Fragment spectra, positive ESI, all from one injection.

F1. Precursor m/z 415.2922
116.0707 31
132.1021 191 C6H14NO2+
141.1024 93 C7H13N2O+
143.1181 163 C7H15N2O+
157.1338 182 C8H17N2O+
171.1130 245 C8H15N2O2+
185.1287 380 C9H17N2O2+
185.1650 999 C10H21N2O+
186.1684 58
199.1807 46 C11H23N2O+
203.1393 437 C9H19N2O3+
213.1600 571 C11H21N2O2+
214.1636 39
227.1757 34
229.1550 104 C11H21N2O3+
230.1586 127
231.1707 208 C11H23N2O3+
239.1756 88 C13H23N2O2+
245.1863 200 C12H25N2O3+
272.1760 105
284.1972 154 C14H26N3O3+
300.1710 36
Annotation: C20H39N4O5+; most likely C20H38N4O5 as [M+H]+. No structure assigned. Elutes at 2.9 min.
Structure candidates for C20H38N4O5 [M+H]+, most likely first: CC(C)CC(NC(=O)C(C)NC(=O)C(CC(C)C)NC(=O)C(N)C(C)C)C(=O)O 0.04; CCC(C)C(N)C(=O)NC(C(=O)NC(C)C(=O)NC(CC(C)C)C(=O)O)C(C)C (in silico) 0.03; CC(C)CC(N)C(=O)NC(C(=O)NC(C)C(=O)NC(CC(C)C)C(=O)O)C(C)C (in silico) 0.03; CCC(C)C(N)C(=O)NC(C(=O)NC(C)C(=O)NC(C(=O)O)C(C)CC)C(C)C (in silico) 0.03; other 0.87

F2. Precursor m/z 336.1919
120.0809 260 C8H10N+
136.0620 32
143.1180 999 C7H15N2O+
144.1213 40
148.0619 42
166.0865 271 C9H12NO2+
171.1130 119 C8H15N2O2+
177.1024 32
204.1246 195
Annotation: C17H26N3O4+; most likely C17H25N3O4 as [M+H]+. No structure assigned. Elutes at 2.8 min.
Structure candidates for C17H25N3O4 [M+H]+, most likely first: Gly-Leu-Phe, CC(C)CC(NC(=O)CN)C(=O)NC(Cc1ccccc1)C(=O)O 0.13; Leu-Gly-Phe, CC(C)CC(N)C(=O)NCC(=O)NC(Cc1ccccc1)C(=O)O 0.05; Val-Ala-Phe, CC(NC(=O)C(N)C(C)C)C(=O)NC(Cc1ccccc1)C(=O)O 0.04; other 0.78

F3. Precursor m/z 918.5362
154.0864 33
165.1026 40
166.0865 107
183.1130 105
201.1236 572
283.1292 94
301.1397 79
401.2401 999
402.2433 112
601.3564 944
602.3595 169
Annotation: Not annotated. Elutes at 2.9 min.

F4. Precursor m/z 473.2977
132.1020 89 C6H14NO2+
185.1650 626 C10H21N2O+
186.1685 37
197.1286 206 C10H17N2O2+
201.1235 37
213.1600 349 C11H21N2O2+
215.1393 59 C10H19N2O3+
225.1236 52 C11H17N2O3+
229.1186 120 C10H17N2O4+
229.1549 44 C11H21N2O3+
230.1585 40
231.1706 52 C11H23N2O3+
243.1342 999 C11H19N2O4+
244.1377 74
261.1447 72 C11H21N2O5+
342.2028 60 C16H28N3O5+
Annotation: C22H41N4O7+; most likely C22H40N4O7 as [M+H]+. No structure assigned. Elutes at 2.9 min.

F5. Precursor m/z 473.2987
132.1020 67 C6H14NO2+
173.0922 66 C7H13N2O3+
185.1650 474 C10H21N2O+
197.1286 171 C10H17N2O2+
199.1806 88 C11H23N2O+
201.1235 96 C9H17N2O3+
213.1600 294 C11H21N2O2+
215.1393 196 C10H19N2O3+
225.1236 52 C11H17N2O3+
227.1756 58 C12H23N2O2+
229.1185 167 C10H17N2O4+
229.1549 35
231.1706 228 C11H23N2O3+
242.1501 81 C11H20N3O3+
243.1342 999 C11H19N2O4+
244.1378 77
245.1862 49 C12H25N2O3+
247.1113 566 C18H15O+
258.1603 53 C15H20N3O+
261.1447 59 C11H21N2O5+
286.1553 34
342.2026 55 C16H28N3O5+
Annotation: C22H41N4O7+; most likely C22H40N4O7 as [M+H]+. No structure assigned. Elutes at 2.8 min.

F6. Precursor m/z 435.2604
120.0809 85 C8H10N+
143.1181 564 C7H15N2O+
166.0865 275 C9H12NO2+
171.1130 999 C8H15N2O2+
172.1163 54
185.1651 32
199.1442 33
219.1496 38
223.1079 30
225.1601 174 C12H21N2O2+
265.1550 669 C14H21N2O3+
266.1585 64
270.1815 115 C13H24N3O3+
435.2574 67 precursor
Annotation: C22H35N4O5+; most likely C22H34N4O5 as [M+H]+. No structure assigned. Likely class: Polypeptides. Elutes at 2.9 min.

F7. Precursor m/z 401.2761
129.1023 245 C6H13N2O+
132.1020 120 C6H14NO2+
143.1181 102 C7H15N2O+
157.0974 275 C7H13N2O2+
171.1130 525 C8H15N2O2+
185.1650 999 C10H21N2O+
186.1684 49
189.1235 130 C8H17N2O3+
213.1600 293 C11H21N2O2+
225.1600 294 C12H21N2O2+
231.1706 357 C11H23N2O3+
245.1862 210 C12H25N2O3+
270.1815 321 C13H24N3O3+
288.1921 95 C13H26N3O4+
302.1502 42
Annotation: C19H37N4O5+; most likely C19H36N4O5 as [M+H]+. No structure assigned. Likely class: Polypeptides. Elutes at 2.9 min.

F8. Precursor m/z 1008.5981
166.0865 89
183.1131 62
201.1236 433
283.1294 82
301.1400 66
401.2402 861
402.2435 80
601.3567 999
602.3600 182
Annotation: Not annotated. Elutes at 3.0 min.

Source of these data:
Source: Streptomyces sp.
Mass spectrometer: Q Exactive
Preparation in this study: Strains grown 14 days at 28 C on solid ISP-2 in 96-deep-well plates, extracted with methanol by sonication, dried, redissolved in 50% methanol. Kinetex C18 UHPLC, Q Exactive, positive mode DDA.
Medium: ISP-2 agar
Method: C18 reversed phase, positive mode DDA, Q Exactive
Material: culture extract
Extract: methanol
Time: 14 days
Title: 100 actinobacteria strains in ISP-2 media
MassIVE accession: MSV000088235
